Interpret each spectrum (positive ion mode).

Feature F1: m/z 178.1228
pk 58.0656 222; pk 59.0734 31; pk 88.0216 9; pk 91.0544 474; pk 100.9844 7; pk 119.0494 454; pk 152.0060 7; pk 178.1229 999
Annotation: The ion is C11H16NO+. Class: Benzene and substituted derivatives. (p = 1.00). Elutes at 12.4 min.
Candidates for C11H16NO [M]+, with the chance of each: (3-formylphenyl)methyl-trimethylazanium, C[N+](C)(C)Cc1cccc(C=O)c1 0.34 | (2-formylphenyl)methyl-trimethylazanium, C[N+](C)(C)Cc1ccccc1C=O 0.27 | trimethyl(phenacyl)azanium, C[N+](C)(C)CC(=O)c1ccccc1 0.16 | (4-formylphenyl)methyl-trimethylazanium, C[N+](C)(C)Cc1ccc(C=O)cc1 0.04 | other 0.19
Fragment ions: m/z 58.0656 C3H8N+ (loss of C8H8O) | m/z 91.0544 C7H7+ (loss of C4H9NO) | m/z 119.0494 C8H7O+ (loss of C3H9N) | m/z 178.1229 C11H16NO+ (precursor)

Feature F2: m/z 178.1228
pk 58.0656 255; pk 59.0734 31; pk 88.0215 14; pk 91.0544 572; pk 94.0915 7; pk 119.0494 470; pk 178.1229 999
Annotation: The ion is C11H16NO+. Class: Benzene and substituted derivatives. (p = 1.00). Elutes at 12.5 min.
Candidates for C11H16NO [M]+, with the chance of each: (3-formylphenyl)methyl-trimethylazanium, C[N+](C)(C)Cc1cccc(C=O)c1 0.34 | (2-formylphenyl)methyl-trimethylazanium, C[N+](C)(C)Cc1ccccc1C=O 0.27 | trimethyl(phenacyl)azanium, C[N+](C)(C)CC(=O)c1ccccc1 0.16 | (4-formylphenyl)methyl-trimethylazanium, C[N+](C)(C)Cc1ccc(C=O)cc1 0.04 | other 0.19
Fragment ions: m/z 58.0656 C3H8N+ (loss of C8H8O) | m/z 91.0544 C7H7+ (loss of C4H9NO) | m/z 119.0494 C8H7O+ (loss of C3H9N) | m/z 178.1229 C11H16NO+ (precursor)

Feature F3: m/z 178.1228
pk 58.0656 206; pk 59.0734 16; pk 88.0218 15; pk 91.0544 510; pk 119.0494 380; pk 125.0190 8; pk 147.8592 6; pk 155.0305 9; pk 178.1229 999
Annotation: The ion is C11H16NO+. (p = 1.00). Elutes at 12.6 min.
Candidates for C11H16NO [M]+, with the chance of each: (3-formylphenyl)methyl-trimethylazanium, C[N+](C)(C)Cc1cccc(C=O)c1 0.34 | (2-formylphenyl)methyl-trimethylazanium, C[N+](C)(C)Cc1ccccc1C=O 0.27 | trimethyl(phenacyl)azanium, C[N+](C)(C)CC(=O)c1ccccc1 0.16 | (4-formylphenyl)methyl-trimethylazanium, C[N+](C)(C)Cc1ccc(C=O)cc1 0.04 | other 0.19
Fragment ions: m/z 58.0656 C3H8N+ (loss of C8H8O) | m/z 91.0544 C7H7+ (loss of C4H9NO) | m/z 119.0494 C8H7O+ (loss of C3H9N) | m/z 178.1229 C11H16NO+ (precursor)

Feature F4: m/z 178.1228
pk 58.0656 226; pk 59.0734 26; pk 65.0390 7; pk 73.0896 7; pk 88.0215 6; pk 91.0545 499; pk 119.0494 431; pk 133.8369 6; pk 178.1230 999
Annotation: The ion is C11H16NO+. (p = 1.00). Elutes at 12.8 min.
Candidates for C11H16NO [M]+, with the chance of each: (3-formylphenyl)methyl-trimethylazanium, C[N+](C)(C)Cc1cccc(C=O)c1 0.34 | (2-formylphenyl)methyl-trimethylazanium, C[N+](C)(C)Cc1ccccc1C=O 0.27 | trimethyl(phenacyl)azanium, C[N+](C)(C)CC(=O)c1ccccc1 0.16 | (4-formylphenyl)methyl-trimethylazanium, C[N+](C)(C)Cc1ccc(C=O)cc1 0.04 | other 0.19
Fragment ions: m/z 58.0656 C3H8N+ (loss of C8H8O) | m/z 91.0545 C7H7+ (loss of C4H9NO) | m/z 119.0494 C8H7O+ (loss of C3H9N) | m/z 178.1230 C11H16NO+ (precursor)

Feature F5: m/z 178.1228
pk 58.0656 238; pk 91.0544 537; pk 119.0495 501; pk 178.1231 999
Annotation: The ion is C11H16NO+. Class: Benzene and substituted derivatives. (p = 1.00). Elutes at 12.9 min.
Candidates for C11H16NO [M]+, with the chance of each: (3-formylphenyl)methyl-trimethylazanium, C[N+](C)(C)Cc1cccc(C=O)c1 0.34 | (2-formylphenyl)methyl-trimethylazanium, C[N+](C)(C)Cc1ccccc1C=O 0.27 | trimethyl(phenacyl)azanium, C[N+](C)(C)CC(=O)c1ccccc1 0.16 | (4-formylphenyl)methyl-trimethylazanium, C[N+](C)(C)Cc1ccc(C=O)cc1 0.04 | other 0.19
Fragment ions: m/z 58.0656 C3H8N+ (loss of C8H8O) | m/z 91.0544 C7H7+ (loss of C4H9NO) | m/z 119.0495 C8H7O+ (loss of C3H9N) | m/z 178.1231 C11H16NO+ (precursor)

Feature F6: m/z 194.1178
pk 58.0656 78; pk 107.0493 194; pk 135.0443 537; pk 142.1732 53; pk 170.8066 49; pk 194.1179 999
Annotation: C11H16NO2+; most likely C11H15NO2 as [M+H]+. No structure assigned. (p = 0.97). Elutes at 13.0 min.
Candidates for C11H15NO2 [M+H]+, with the chance of each: Butyl 4-aminobenzoate, CCCCOC(=O)c1ccc(N)cc1 0.36 | pentyl pyridine-4-carboxylate, CCCCCOC(=O)c1ccncc1 0.17 | other 0.47
Fragment ions: m/z 58.0656 C3H8N+ (loss of C8H8O2) | m/z 107.0493 C7H7O+ (loss of C4H9NO) | m/z 135.0443 C8H7O2+ (loss of C3H9N) | m/z 194.1179 C11H16NO2+ (precursor)

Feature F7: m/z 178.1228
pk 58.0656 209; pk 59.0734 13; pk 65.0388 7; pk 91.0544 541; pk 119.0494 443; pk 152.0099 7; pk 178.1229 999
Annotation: The ion is C11H16NO+. (p = 1.00). Elutes at 13.1 min.
Candidates for C11H16NO [M]+, with the chance of each: (3-formylphenyl)methyl-trimethylazanium, C[N+](C)(C)Cc1cccc(C=O)c1 0.34 | (2-formylphenyl)methyl-trimethylazanium, C[N+](C)(C)Cc1ccccc1C=O 0.27 | trimethyl(phenacyl)azanium, C[N+](C)(C)CC(=O)c1ccccc1 0.16 | (4-formylphenyl)methyl-trimethylazanium, C[N+](C)(C)Cc1ccc(C=O)cc1 0.04 | other 0.19
Fragment ions: m/z 58.0656 C3H8N+ (loss of C8H8O) | m/z 91.0544 C7H7+ (loss of C4H9NO) | m/z 119.0494 C8H7O+ (loss of C3H9N) | m/z 178.1229 C11H16NO+ (precursor)

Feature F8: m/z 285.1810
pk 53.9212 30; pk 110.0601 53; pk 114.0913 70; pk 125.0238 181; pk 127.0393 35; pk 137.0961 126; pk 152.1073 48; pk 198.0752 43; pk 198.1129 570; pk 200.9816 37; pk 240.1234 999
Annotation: Best ion formula, uncertain: C14H25N2O4+. (p = 0.70). Elutes at 13.2 min.
Fragment ions: m/z 110.0601 C6H8NO+ (loss of C8H17NO3) | m/z 114.0913 C6H12NO+ (loss of C8H13NO3) | m/z 125.0238 C6H5O3+ (loss of C8H20N2O) | m/z 137.0961 C9H13O+ (loss of C5H12N2O3) | m/z 152.1073 C9H14NO+ (loss of C5H11NO3) | m/z 198.1129 C10H16NO3+ (loss of C4H9NO) | m/z 240.1234 C12H18NO4+ (loss of C2H7N)

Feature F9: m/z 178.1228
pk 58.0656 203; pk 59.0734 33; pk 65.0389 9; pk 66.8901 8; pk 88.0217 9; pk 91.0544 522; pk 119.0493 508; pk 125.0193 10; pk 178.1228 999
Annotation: The ion is C11H16NO+. Class: Benzene and substituted derivatives. (p = 1.00). Elutes at 13.2 min.
Candidates for C11H16NO [M]+, with the chance of each: (3-formylphenyl)methyl-trimethylazanium, C[N+](C)(C)Cc1cccc(C=O)c1 0.34 | (2-formylphenyl)methyl-trimethylazanium, C[N+](C)(C)Cc1ccccc1C=O 0.27 | trimethyl(phenacyl)azanium, C[N+](C)(C)CC(=O)c1ccccc1 0.16 | (4-formylphenyl)methyl-trimethylazanium, C[N+](C)(C)Cc1ccc(C=O)cc1 0.04 | other 0.19
Fragment ions: m/z 58.0656 C3H8N+ (loss of C8H8O) | m/z 91.0544 C7H7+ (loss of C4H9NO) | m/z 119.0493 C8H7O+ (loss of C3H9N) | m/z 178.1228 C11H16NO+ (precursor)

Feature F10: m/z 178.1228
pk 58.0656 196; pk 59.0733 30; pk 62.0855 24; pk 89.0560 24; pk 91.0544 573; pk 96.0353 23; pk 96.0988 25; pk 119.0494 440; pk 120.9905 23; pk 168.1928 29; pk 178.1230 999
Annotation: The ion is C11H16NO+. (p = 1.00). Elutes at 13.3 min.
Candidates for C11H16NO [M]+, with the chance of each: (3-formylphenyl)methyl-trimethylazanium, C[N+](C)(C)Cc1cccc(C=O)c1 0.34 | (2-formylphenyl)methyl-trimethylazanium, C[N+](C)(C)Cc1ccccc1C=O 0.27 | trimethyl(phenacyl)azanium, C[N+](C)(C)CC(=O)c1ccccc1 0.16 | (4-formylphenyl)methyl-trimethylazanium, C[N+](C)(C)Cc1ccc(C=O)cc1 0.04 | other 0.19
Fragment ions: m/z 58.0656 C3H8N+ (loss of C8H8O) | m/z 91.0544 C7H7+ (loss of C4H9NO) | m/z 119.0494 C8H7O+ (loss of C3H9N) | m/z 178.1230 C11H16NO+ (precursor)

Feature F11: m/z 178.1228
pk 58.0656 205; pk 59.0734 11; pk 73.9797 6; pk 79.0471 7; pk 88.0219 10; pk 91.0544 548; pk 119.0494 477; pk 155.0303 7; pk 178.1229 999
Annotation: The ion is C11H16NO+. (p = 1.00). Elutes at 13.5 min.
Candidates for C11H16NO [M]+, with the chance of each: (3-formylphenyl)methyl-trimethylazanium, C[N+](C)(C)Cc1cccc(C=O)c1 0.34 | (2-formylphenyl)methyl-trimethylazanium, C[N+](C)(C)Cc1ccccc1C=O 0.27 | trimethyl(phenacyl)azanium, C[N+](C)(C)CC(=O)c1ccccc1 0.16 | (4-formylphenyl)methyl-trimethylazanium, C[N+](C)(C)Cc1ccc(C=O)cc1 0.04 | other 0.19
Fragment ions: m/z 58.0656 C3H8N+ (loss of C8H8O) | m/z 91.0544 C7H7+ (loss of C4H9NO) | m/z 119.0494 C8H7O+ (loss of C3H9N) | m/z 178.1229 C11H16NO+ (precursor)

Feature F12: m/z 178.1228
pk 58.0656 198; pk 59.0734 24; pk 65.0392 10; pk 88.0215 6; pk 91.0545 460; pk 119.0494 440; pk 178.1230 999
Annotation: The ion is C11H16NO+. Class: Benzene and substituted derivatives. (p = 1.00). Elutes at 13.6 min.
Candidates for C11H16NO [M]+, with the chance of each: (3-formylphenyl)methyl-trimethylazanium, C[N+](C)(C)Cc1cccc(C=O)c1 0.34 | (2-formylphenyl)methyl-trimethylazanium, C[N+](C)(C)Cc1ccccc1C=O 0.27 | trimethyl(phenacyl)azanium, C[N+](C)(C)CC(=O)c1ccccc1 0.16 | (4-formylphenyl)methyl-trimethylazanium, C[N+](C)(C)Cc1ccc(C=O)cc1 0.04 | other 0.19
Fragment ions: m/z 58.0656 C3H8N+ (loss of C8H8O) | m/z 91.0545 C7H7+ (loss of C4H9NO) | m/z 119.0494 C8H7O+ (loss of C3H9N) | m/z 178.1230 C11H16NO+ (precursor)

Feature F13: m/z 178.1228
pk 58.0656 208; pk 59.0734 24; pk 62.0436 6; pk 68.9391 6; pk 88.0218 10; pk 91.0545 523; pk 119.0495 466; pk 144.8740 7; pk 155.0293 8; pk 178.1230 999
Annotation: The ion is C11H16NO+. (p = 1.00). Elutes at 13.8 min.
Candidates for C11H16NO [M]+, with the chance of each: (3-formylphenyl)methyl-trimethylazanium, C[N+](C)(C)Cc1cccc(C=O)c1 0.34 | (2-formylphenyl)methyl-trimethylazanium, C[N+](C)(C)Cc1ccccc1C=O 0.27 | trimethyl(phenacyl)azanium, C[N+](C)(C)CC(=O)c1ccccc1 0.16 | (4-formylphenyl)methyl-trimethylazanium, C[N+](C)(C)Cc1ccc(C=O)cc1 0.04 | other 0.19
Fragment ions: m/z 58.0656 C3H8N+ (loss of C8H8O) | m/z 91.0545 C7H7+ (loss of C4H9NO) | m/z 119.0495 C8H7O+ (loss of C3H9N) | m/z 178.1230 C11H16NO+ (precursor)

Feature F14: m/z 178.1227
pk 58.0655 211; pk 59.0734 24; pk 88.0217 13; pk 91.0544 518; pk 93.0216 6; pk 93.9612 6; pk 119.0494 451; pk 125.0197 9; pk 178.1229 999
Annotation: The ion is C11H16NO+. (p = 1.00). Elutes at 13.9 min.
Candidates for C11H16NO [M]+, with the chance of each: (3-formylphenyl)methyl-trimethylazanium, C[N+](C)(C)Cc1cccc(C=O)c1 0.34 | (2-formylphenyl)methyl-trimethylazanium, C[N+](C)(C)Cc1ccccc1C=O 0.27 | trimethyl(phenacyl)azanium, C[N+](C)(C)CC(=O)c1ccccc1 0.16 | (4-formylphenyl)methyl-trimethylazanium, C[N+](C)(C)Cc1ccc(C=O)cc1 0.04 | other 0.19
Fragment ions: m/z 58.0655 C3H8N+ (loss of C8H8O) | m/z 91.0544 C7H7+ (loss of C4H9NO) | m/z 119.0494 C8H7O+ (loss of C3H9N) | m/z 178.1229 C11H16NO+ (precursor)

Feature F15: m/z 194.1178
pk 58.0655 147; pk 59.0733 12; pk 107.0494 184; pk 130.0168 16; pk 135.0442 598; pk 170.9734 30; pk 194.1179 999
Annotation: C11H16NO2+; most likely C11H16NO2 as [M]+. No structure assigned. (p = 0.88). Elutes at 14.0 min.
Candidates for C11H16NO2 [M]+, with the chance of each: (4-carboxyphenyl)methyl-trimethylazanium, C[N+](C)(C)Cc1ccc(C(=O)O)cc1 0.52 | (3-carboxyphenyl)methyl-trimethylazanium, C[N+](C)(C)Cc1cccc(C(=O)O)c1 0.06 | other 0.42
Fragment ions: m/z 58.0655 C3H8N+ (loss of C8H8O2) | m/z 107.0494 C7H7O+ (loss of C4H9NO) | m/z 135.0442 C8H7O2+ (loss of C3H9N) | m/z 194.1179 C11H16NO2+ (precursor)

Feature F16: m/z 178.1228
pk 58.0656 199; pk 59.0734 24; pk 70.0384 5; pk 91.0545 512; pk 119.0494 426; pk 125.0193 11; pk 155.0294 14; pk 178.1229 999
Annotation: The ion is C11H16NO+. (p = 1.00). Elutes at 14.0 min.
Candidates for C11H16NO [M]+, with the chance of each: (3-formylphenyl)methyl-trimethylazanium, C[N+](C)(C)Cc1cccc(C=O)c1 0.34 | (2-formylphenyl)methyl-trimethylazanium, C[N+](C)(C)Cc1ccccc1C=O 0.27 | trimethyl(phenacyl)azanium, C[N+](C)(C)CC(=O)c1ccccc1 0.16 | (4-formylphenyl)methyl-trimethylazanium, C[N+](C)(C)Cc1ccc(C=O)cc1 0.04 | other 0.19
Fragment ions: m/z 58.0656 C3H8N+ (loss of C8H8O) | m/z 91.0545 C7H7+ (loss of C4H9NO) | m/z 119.0494 C8H7O+ (loss of C3H9N) | m/z 178.1229 C11H16NO+ (precursor)

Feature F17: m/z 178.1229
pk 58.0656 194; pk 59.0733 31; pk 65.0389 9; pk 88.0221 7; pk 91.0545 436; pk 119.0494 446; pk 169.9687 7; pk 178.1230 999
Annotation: The ion is C11H16NO+. Class: Benzene and substituted derivatives. (p = 1.00). Elutes at 14.2 min.
Candidates for C11H16NO [M]+, with the chance of each: (3-formylphenyl)methyl-trimethylazanium, C[N+](C)(C)Cc1cccc(C=O)c1 0.34 | (2-formylphenyl)methyl-trimethylazanium, C[N+](C)(C)Cc1ccccc1C=O 0.27 | trimethyl(phenacyl)azanium, C[N+](C)(C)CC(=O)c1ccccc1 0.16 | (4-formylphenyl)methyl-trimethylazanium, C[N+](C)(C)Cc1ccc(C=O)cc1 0.04 | other 0.19
Fragment ions: m/z 58.0656 C3H8N+ (loss of C8H8O) | m/z 91.0545 C7H7+ (loss of C4H9NO) | m/z 119.0494 C8H7O+ (loss of C3H9N) | m/z 178.1230 C11H16NO+ (precursor)

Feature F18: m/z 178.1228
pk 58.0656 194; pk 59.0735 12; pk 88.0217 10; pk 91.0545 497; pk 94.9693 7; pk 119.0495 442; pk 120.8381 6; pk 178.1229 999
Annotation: The ion is C11H16NO+. Class: Benzene and substituted derivatives. (p = 1.00). Elutes at 14.3 min.
Candidates for C11H16NO [M]+, with the chance of each: (3-formylphenyl)methyl-trimethylazanium, C[N+](C)(C)Cc1cccc(C=O)c1 0.34 | (2-formylphenyl)methyl-trimethylazanium, C[N+](C)(C)Cc1ccccc1C=O 0.27 | trimethyl(phenacyl)azanium, C[N+](C)(C)CC(=O)c1ccccc1 0.16 | (4-formylphenyl)methyl-trimethylazanium, C[N+](C)(C)Cc1ccc(C=O)cc1 0.04 | other 0.19
Fragment ions: m/z 58.0656 C3H8N+ (loss of C8H8O) | m/z 91.0545 C7H7+ (loss of C4H9NO) | m/z 119.0495 C8H7O+ (loss of C3H9N) | m/z 178.1229 C11H16NO+ (precursor)

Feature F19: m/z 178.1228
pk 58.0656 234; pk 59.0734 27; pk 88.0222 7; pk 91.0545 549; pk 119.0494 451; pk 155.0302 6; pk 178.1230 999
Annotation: The ion is C11H16NO+. Class: Benzene and substituted derivatives. (p = 1.00). Elutes at 14.5 min.
Candidates for C11H16NO [M]+, with the chance of each: (3-formylphenyl)methyl-trimethylazanium, C[N+](C)(C)Cc1cccc(C=O)c1 0.34 | (2-formylphenyl)methyl-trimethylazanium, C[N+](C)(C)Cc1ccccc1C=O 0.27 | trimethyl(phenacyl)azanium, C[N+](C)(C)CC(=O)c1ccccc1 0.16 | (4-formylphenyl)methyl-trimethylazanium, C[N+](C)(C)Cc1ccc(C=O)cc1 0.04 | other 0.19
Fragment ions: m/z 58.0656 C3H8N+ (loss of C8H8O) | m/z 91.0545 C7H7+ (loss of C4H9NO) | m/z 119.0494 C8H7O+ (loss of C3H9N) | m/z 178.1230 C11H16NO+ (precursor)

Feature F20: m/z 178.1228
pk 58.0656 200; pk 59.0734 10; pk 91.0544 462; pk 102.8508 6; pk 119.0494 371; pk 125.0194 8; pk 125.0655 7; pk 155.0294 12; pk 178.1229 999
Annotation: The ion is C11H16NO+. (p = 1.00). Elutes at 14.6 min.
Candidates for C11H16NO [M]+, with the chance of each: (3-formylphenyl)methyl-trimethylazanium, C[N+](C)(C)Cc1cccc(C=O)c1 0.34 | (2-formylphenyl)methyl-trimethylazanium, C[N+](C)(C)Cc1ccccc1C=O 0.27 | trimethyl(phenacyl)azanium, C[N+](C)(C)CC(=O)c1ccccc1 0.16 | (4-formylphenyl)methyl-trimethylazanium, C[N+](C)(C)Cc1ccc(C=O)cc1 0.04 | other 0.19
Fragment ions: m/z 58.0656 C3H8N+ (loss of C8H8O) | m/z 91.0544 C7H7+ (loss of C4H9NO) | m/z 119.0494 C8H7O+ (loss of C3H9N) | m/z 178.1229 C11H16NO+ (precursor)

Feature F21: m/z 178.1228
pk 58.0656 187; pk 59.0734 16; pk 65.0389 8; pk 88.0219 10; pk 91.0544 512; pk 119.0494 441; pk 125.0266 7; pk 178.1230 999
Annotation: The ion is C11H16NO+. (p = 1.00). Elutes at 14.7 min.
Candidates for C11H16NO [M]+, with the chance of each: (3-formylphenyl)methyl-trimethylazanium, C[N+](C)(C)Cc1cccc(C=O)c1 0.34 | (2-formylphenyl)methyl-trimethylazanium, C[N+](C)(C)Cc1ccccc1C=O 0.27 | trimethyl(phenacyl)azanium, C[N+](C)(C)CC(=O)c1ccccc1 0.16 | (4-formylphenyl)methyl-trimethylazanium, C[N+](C)(C)Cc1ccc(C=O)cc1 0.04 | other 0.19
Fragment ions: m/z 58.0656 C3H8N+ (loss of C8H8O) | m/z 91.0544 C7H7+ (loss of C4H9NO) | m/z 119.0494 C8H7O+ (loss of C3H9N) | m/z 178.1230 C11H16NO+ (precursor)

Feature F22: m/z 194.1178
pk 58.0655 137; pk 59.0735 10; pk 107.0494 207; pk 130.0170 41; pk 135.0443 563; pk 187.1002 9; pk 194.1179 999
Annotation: C11H16NO2+; most likely C11H16NO2 as [M]+. No structure assigned. (p = 0.87). Elutes at 14.9 min.
Candidates for C11H16NO2 [M]+, with the chance of each: (4-carboxyphenyl)methyl-trimethylazanium, C[N+](C)(C)Cc1ccc(C(=O)O)cc1 0.52 | (3-carboxyphenyl)methyl-trimethylazanium, C[N+](C)(C)Cc1cccc(C(=O)O)c1 0.06 | other 0.42
Fragment ions: m/z 58.0655 C3H8N+ (loss of C8H8O2) | m/z 107.0494 C7H7O+ (loss of C4H9NO) | m/z 135.0443 C8H7O2+ (loss of C3H9N) | m/z 194.1179 C11H16NO2+ (precursor)

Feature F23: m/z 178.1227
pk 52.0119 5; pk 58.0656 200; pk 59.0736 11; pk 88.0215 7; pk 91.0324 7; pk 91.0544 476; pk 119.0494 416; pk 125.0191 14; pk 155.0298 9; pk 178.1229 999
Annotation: The ion is C11H16NO+. (p = 1.00). Elutes at 14.9 min.
Candidates for C11H16NO [M]+, with the chance of each: (3-formylphenyl)methyl-trimethylazanium, C[N+](C)(C)Cc1cccc(C=O)c1 0.34 | (2-formylphenyl)methyl-trimethylazanium, C[N+](C)(C)Cc1ccccc1C=O 0.27 | trimethyl(phenacyl)azanium, C[N+](C)(C)CC(=O)c1ccccc1 0.16 | (4-formylphenyl)methyl-trimethylazanium, C[N+](C)(C)Cc1ccc(C=O)cc1 0.04 | other 0.19
Fragment ions: m/z 58.0656 C3H8N+ (loss of C8H8O) | m/z 91.0544 C7H7+ (loss of C4H9NO) | m/z 119.0494 C8H7O+ (loss of C3H9N) | m/z 178.1229 C11H16NO+ (precursor)

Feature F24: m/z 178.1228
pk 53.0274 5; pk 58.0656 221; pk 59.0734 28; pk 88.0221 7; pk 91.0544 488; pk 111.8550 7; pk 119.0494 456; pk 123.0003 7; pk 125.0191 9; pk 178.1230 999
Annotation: The ion is C11H16NO+. Class: Benzene and substituted derivatives. (p = 1.00). Elutes at 15.0 min.
Candidates for C11H16NO [M]+, with the chance of each: (3-formylphenyl)methyl-trimethylazanium, C[N+](C)(C)Cc1cccc(C=O)c1 0.34 | (2-formylphenyl)methyl-trimethylazanium, C[N+](C)(C)Cc1ccccc1C=O 0.27 | trimethyl(phenacyl)azanium, C[N+](C)(C)CC(=O)c1ccccc1 0.16 | (4-formylphenyl)methyl-trimethylazanium, C[N+](C)(C)Cc1ccc(C=O)cc1 0.04 | other 0.19
Fragment ions: m/z 58.0656 C3H8N+ (loss of C8H8O) | m/z 91.0544 C7H7+ (loss of C4H9NO) | m/z 119.0494 C8H7O+ (loss of C3H9N) | m/z 178.1230 C11H16NO+ (precursor)

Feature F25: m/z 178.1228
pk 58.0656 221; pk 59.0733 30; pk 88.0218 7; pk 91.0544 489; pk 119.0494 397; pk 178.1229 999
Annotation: The ion is C11H16NO+. Class: Benzene and substituted derivatives. (p = 1.00). Elutes at 15.1 min.
Candidates for C11H16NO [M]+, with the chance of each: (3-formylphenyl)methyl-trimethylazanium, C[N+](C)(C)Cc1cccc(C=O)c1 0.34 | (2-formylphenyl)methyl-trimethylazanium, C[N+](C)(C)Cc1ccccc1C=O 0.27 | trimethyl(phenacyl)azanium, C[N+](C)(C)CC(=O)c1ccccc1 0.16 | (4-formylphenyl)methyl-trimethylazanium, C[N+](C)(C)Cc1ccc(C=O)cc1 0.04 | other 0.19
Fragment ions: m/z 58.0656 C3H8N+ (loss of C8H8O) | m/z 91.0544 C7H7+ (loss of C4H9NO) | m/z 119.0494 C8H7O+ (loss of C3H9N) | m/z 178.1229 C11H16NO+ (precursor)

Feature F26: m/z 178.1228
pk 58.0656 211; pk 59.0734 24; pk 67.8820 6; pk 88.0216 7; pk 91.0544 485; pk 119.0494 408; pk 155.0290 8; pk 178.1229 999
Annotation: The ion is C11H16NO+. (p = 1.00). Elutes at 15.3 min.
Candidates for C11H16NO [M]+, with the chance of each: (3-formylphenyl)methyl-trimethylazanium, C[N+](C)(C)Cc1cccc(C=O)c1 0.34 | (2-formylphenyl)methyl-trimethylazanium, C[N+](C)(C)Cc1ccccc1C=O 0.27 | trimethyl(phenacyl)azanium, C[N+](C)(C)CC(=O)c1ccccc1 0.16 | (4-formylphenyl)methyl-trimethylazanium, C[N+](C)(C)Cc1ccc(C=O)cc1 0.04 | other 0.19
Fragment ions: m/z 58.0656 C3H8N+ (loss of C8H8O) | m/z 91.0544 C7H7+ (loss of C4H9NO) | m/z 119.0494 C8H7O+ (loss of C3H9N) | m/z 178.1229 C11H16NO+ (precursor)

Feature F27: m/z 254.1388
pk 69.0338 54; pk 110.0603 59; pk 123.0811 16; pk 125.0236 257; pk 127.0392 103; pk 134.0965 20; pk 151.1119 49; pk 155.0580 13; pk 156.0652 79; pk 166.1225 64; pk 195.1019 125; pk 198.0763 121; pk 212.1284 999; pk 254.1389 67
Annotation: [M+H]+, C13H19NO4, CCC(C)C(NC(C)=O)c1cc(OC)cc(=O)o1, N-[1-(4-methoxy-6-oxopyran-2-yl)-2-methylbutyl]acetamide [level 2]. Compound class: Organoheterocyclic compounds / Pyrans. Elutes at 15.3 min.
Fragment ions: m/z 69.0338 C4H5O+ (loss of C9H15NO3) | m/z 110.0603 C6H8NO+ (loss of C7H12O3) | m/z 123.0811 C8H11O+ (loss of C5H9NO3) | m/z 125.0236 C6H5O3+ from *c1cc(OC)cc(=O)o1 | m/z 127.0392 C6H7O3+ from *c1cc(OC)cc(=O)o1 | m/z 134.0965 C9H12N+ (loss of C4H8O4) | m/z 151.1119 C10H15O+ (loss of C3H5NO3) | m/z 156.0652 C7H10NO3+ (loss of C6H10O) | m/z 166.1225 C10H16NO+ (loss of C3H4O3) | m/z 195.1019 C11H15O3+ from *C(c1cc(OC)cc(=O)o1)C(C)CC | m/z 198.0763 C9H12NO4+ from *C(NC(C)=O)c1cc(OC)cc(=O)o1 | m/z 212.1284 C11H18NO3+ (loss of C2H2O) | m/z 254.1389 C13H20NO4+ (precursor)

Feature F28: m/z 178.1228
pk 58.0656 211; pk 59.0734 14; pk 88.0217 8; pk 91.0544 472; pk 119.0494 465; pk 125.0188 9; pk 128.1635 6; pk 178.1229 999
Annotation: The ion is C11H16NO+. Class: Benzene and substituted derivatives. (p = 1.00). Elutes at 15.4 min.
Candidates for C11H16NO [M]+, with the chance of each: (3-formylphenyl)methyl-trimethylazanium, C[N+](C)(C)Cc1cccc(C=O)c1 0.34 | (2-formylphenyl)methyl-trimethylazanium, C[N+](C)(C)Cc1ccccc1C=O 0.27 | trimethyl(phenacyl)azanium, C[N+](C)(C)CC(=O)c1ccccc1 0.16 | (4-formylphenyl)methyl-trimethylazanium, C[N+](C)(C)Cc1ccc(C=O)cc1 0.04 | other 0.19
Fragment ions: m/z 58.0656 C3H8N+ (loss of C8H8O) | m/z 91.0544 C7H7+ (loss of C4H9NO) | m/z 119.0494 C8H7O+ (loss of C3H9N) | m/z 178.1229 C11H16NO+ (precursor)

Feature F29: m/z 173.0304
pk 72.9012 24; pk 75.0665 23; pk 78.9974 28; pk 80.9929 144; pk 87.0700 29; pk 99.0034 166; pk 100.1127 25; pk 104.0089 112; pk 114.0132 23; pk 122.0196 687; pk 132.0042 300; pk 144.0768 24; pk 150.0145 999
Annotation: No confident match or formula. Elutes at 15.4 min.

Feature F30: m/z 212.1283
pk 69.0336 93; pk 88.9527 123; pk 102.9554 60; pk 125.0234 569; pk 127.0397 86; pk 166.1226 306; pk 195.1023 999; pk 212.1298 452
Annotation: The ion is C11H18NO3+. Class: Pyrans. (p = 1.00). Elutes at 15.5 min.
Fragment ions: m/z 69.0336 C4H5O+ (loss of C7H13NO2) | m/z 125.0234 C6H5O3+ (loss of C5H13N) | m/z 127.0397 C6H7O3+ (loss of C5H11N) | m/z 166.1226 C10H16NO+ (loss of CH2O2) | m/z 195.1023 C11H15O3+ (loss of NH3) | m/z 212.1298 C11H18NO3+ (precursor)

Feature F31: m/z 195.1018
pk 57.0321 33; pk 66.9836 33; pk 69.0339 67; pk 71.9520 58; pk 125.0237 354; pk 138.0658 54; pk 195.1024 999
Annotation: The ion is C11H15O3+. (p = 1.00). Elutes at 15.5 min.
Fragment ions: m/z 69.0339 C4H5O+ (loss of C7H10O2) | m/z 125.0237 C6H5O3+ (loss of C5H10) | m/z 195.1024 C11H15O3+ (precursor)

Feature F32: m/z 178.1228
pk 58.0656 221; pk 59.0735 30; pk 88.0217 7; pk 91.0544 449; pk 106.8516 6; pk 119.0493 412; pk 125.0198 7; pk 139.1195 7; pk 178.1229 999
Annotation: The ion is C11H16NO+. Class: Benzene and substituted derivatives. (p = 1.00). Elutes at 15.6 min.
Candidates for C11H16NO [M]+, with the chance of each: (3-formylphenyl)methyl-trimethylazanium, C[N+](C)(C)Cc1cccc(C=O)c1 0.34 | (2-formylphenyl)methyl-trimethylazanium, C[N+](C)(C)Cc1ccccc1C=O 0.27 | trimethyl(phenacyl)azanium, C[N+](C)(C)CC(=O)c1ccccc1 0.16 | (4-formylphenyl)methyl-trimethylazanium, C[N+](C)(C)Cc1ccc(C=O)cc1 0.04 | other 0.19
Fragment ions: m/z 58.0656 C3H8N+ (loss of C8H8O) | m/z 91.0544 C7H7+ (loss of C4H9NO) | m/z 119.0493 C8H7O+ (loss of C3H9N) | m/z 178.1229 C11H16NO+ (precursor)

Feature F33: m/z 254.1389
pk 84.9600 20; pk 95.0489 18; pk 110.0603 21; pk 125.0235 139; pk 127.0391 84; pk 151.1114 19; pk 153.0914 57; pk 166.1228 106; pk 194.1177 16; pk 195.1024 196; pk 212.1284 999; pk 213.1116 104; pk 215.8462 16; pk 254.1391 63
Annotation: C13H19NO4, [M+H]+: N-[1-(4-methoxy-6-oxopyran-2-yl)-2-methylbutyl]acetamide or an isomer (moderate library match). O(C)c1cc(C(NC(C)=O)C(C)CC)oc(=O)c1. (Organoheterocyclic compounds > Pyrans). Elutes at 15.6 min.
Fragment ions: m/z 110.0603 C6H8NO+ (loss of C7H12O3) | m/z 125.0235 C6H5O3+ (loss of C7H15NO) | m/z 127.0391 C6H7O3+ (loss of C7H13NO) | m/z 151.1114 C10H15O+ (loss of C3H5NO3) | m/z 166.1228 C10H16NO+ (loss of C3H4O3) | m/z 194.1177 C11H16NO2+ (loss of C2H4O2) | m/z 195.1024 C11H15O3+ (loss of C2H5NO) | m/z 212.1284 C11H18NO3+ (loss of C2H2O) | m/z 254.1391 C13H20NO4+ (precursor)

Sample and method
Organism or sample type: Camellia sinensis
Mass spectrometer: Thermo Q-Exactive Focus
Preparation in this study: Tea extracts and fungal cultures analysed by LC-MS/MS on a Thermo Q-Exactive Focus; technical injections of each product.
Material: dark tea leaves
Dataset: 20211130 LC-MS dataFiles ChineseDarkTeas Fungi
Keywords: Chinese dark teas, fungi
